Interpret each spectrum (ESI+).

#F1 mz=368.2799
85.0283 / 999 = C4H5O2+ | 368.2790 / 441 = C21H38NO4+ (precursor) | 60.0810 / 174 = C3H10N+ | 189.1636 / 101 = C14H21+ | 81.0698 / 56 = C6H9+ | 123.1165 / 49 = C9H15+ | 69.0704 / 43 = C5H9+ | 144.1016 / 41 = C7H14NO2+ | 109.1008 / 39 | 133.1014 / 39
Result: acylcarnitine; CAR 14:2; C21H37NO4; [M+H]+. Double-bond position and branching are not determined.

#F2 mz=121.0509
121.0506 / 999 = C5H5N4+ (precursor) | 94.0400 / 610 = C4H4N3+ loss of HCN | 67.0293 / 229 = C3H3N2+ loss of C2H2N2 | 52.0186 / 71 = C3H2N+ loss of C2H3N3 | 77.0385 / 46 | 43.0294 / 37 | 65.0389 / 32 | 104.0564 / 23 | 78.0421 / 16 | 40.0185 / 16 = C2H2N+ loss of C3H3N3
Result: Putatively Purine (C5H4N4, [M+H]+): c1ncc2nc[nH]c2n1. Compound class: Organoheterocyclic compounds / Imidazopyrimidines. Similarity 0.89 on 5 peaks.

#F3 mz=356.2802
85.0287 / 999 = C4H5O2+ | 356.2794 / 388 = C20H38NO4+ (precursor) | 60.0811 / 173 = C3H10N+ | 297.2056 / 112 = C17H29O4+ loss of C3H9N | 97.1012 / 33 | 144.1017 / 28 | 69.0703 / 22 | 83.0854 / 21
Result: CAR 13:1, C20H37NO4, [M+H]+; acylcarnitine by its class-specific fragments. Double-bond position and branching are not determined.

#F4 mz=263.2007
81.0699 / 999 = C6H9+ | 149.1322 / 788 = C11H17+ | 121.1011 / 778 = C9H13+ | 93.0693 / 724 = C7H9+ | 147.1176 / 636 = C11H15+ | 135.1165 / 620 = C10H15+ | 119.0848 / 578 = C9H11+ | 107.0861 / 542 = C8H11+ | 85.0652 / 541 = C5H9O+ | 163.1489 / 520 = C12H19+
Result: Composition C17H27O2+; not identified further.
Chance of each structure for C17H26O2 [M+H]+: Vetiveryl acetate, CC(=O)OC1C=C(C)C2CC(=C(C)C)CC2C(C)C1 0.18; 6,10,13-trimethyl-1-oxacyclopentadeca-6,10,13-trien-2-one, CC1=CCOC(=O)CCCC(C)=CCCC(C)=CC1 0.03; none of these 0.79

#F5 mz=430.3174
430.3159 / 999 = C23H44NO6+ (precursor) | 269.2108 / 309 = C16H29O3+ | 85.0282 / 268 = C4H5O2+ | 60.0814 / 173 = C3H10N+ | 205.1942 / 45 = C15H25+ | 353.2302 / 39 | 223.2060 / 39 = C15H27O+ | 325.2369 / 35 = C19H33O4+ | 270.2135 / 27 | 144.1024 / 24 = C7H14NO2+
Result: [M+H]+ of CAR 16:1;O2, C23H43NO6 (rule-based lipid annotation).

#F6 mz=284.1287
201.0546 / 999 = C12H9O3+ loss of C5H9N | 135.0436 / 877 = C8H7O2+ | 284.1279 / 164 = C17H18NO3+ (precursor) | 171.0444 / 116 = C11H7O2+ | 110.0598 / 115 = C6H8NO+ | 143.0487 / 109 = C10H7O+ | 173.0593 / 100 = C11H9O2+ | 115.0537 / 68 = C9H7+ | 159.0438 / 43 = C10H7O2+ | 85.0278 / 41
Result: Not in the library, but it fragments like Piperine (O=C(C=CC=Cc1ccc2c(c1)OCO2)N1CCCCC1) offset by -2.0157 = -H2. So [M+H]+ of C17H17NO3. Suggests two fewer hydrogens (one more ring or double bond). The scaffold is a hypothesis.

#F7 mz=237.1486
57.0693 / 999 = C4H9+ | 79.0536 / 886 = C6H7+ | 181.0865 / 833 = C10H13O3+ loss of C4H8 | 81.0701 / 651 = C6H9+ | 135.0810 / 588 = C9H11O+ | 69.0709 / 504 | 121.1013 / 402 = C9H13+ | 95.0854 / 377 = C7H11+ | 97.0634 / 290 | 138.9461 / 256
Result: Composition C14H21O3+; not identified further.

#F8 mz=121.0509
121.0507 / 999 = C5H5N4+ (precursor) | 94.0399 / 583 = C4H4N3+ loss of HCN | 67.0294 / 186 = C3H3N2+ loss of C2H2N2 | 52.0185 / 64 = C3H2N+ loss of C2H3N3 | 43.0296 / 33 | 77.0388 / 32 | 65.0388 / 29 | 67.0528 / 16 | 40.0187 / 15 = C2H2N+ loss of C3H3N3 | 91.0523 / 14
Result: Purine, C5H4N4, [M+H]+, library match (level 2). SMILES c1ncc2nc[nH]c2n1. Belongs to Organoheterocyclic compounds / Imidazopyrimidines. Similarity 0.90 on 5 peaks.

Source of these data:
Species: Homo sapiens
Mass spectrometer: 6545 Q-TOF LC/MS
Sample metadata: dose: 10 uL injection
Project: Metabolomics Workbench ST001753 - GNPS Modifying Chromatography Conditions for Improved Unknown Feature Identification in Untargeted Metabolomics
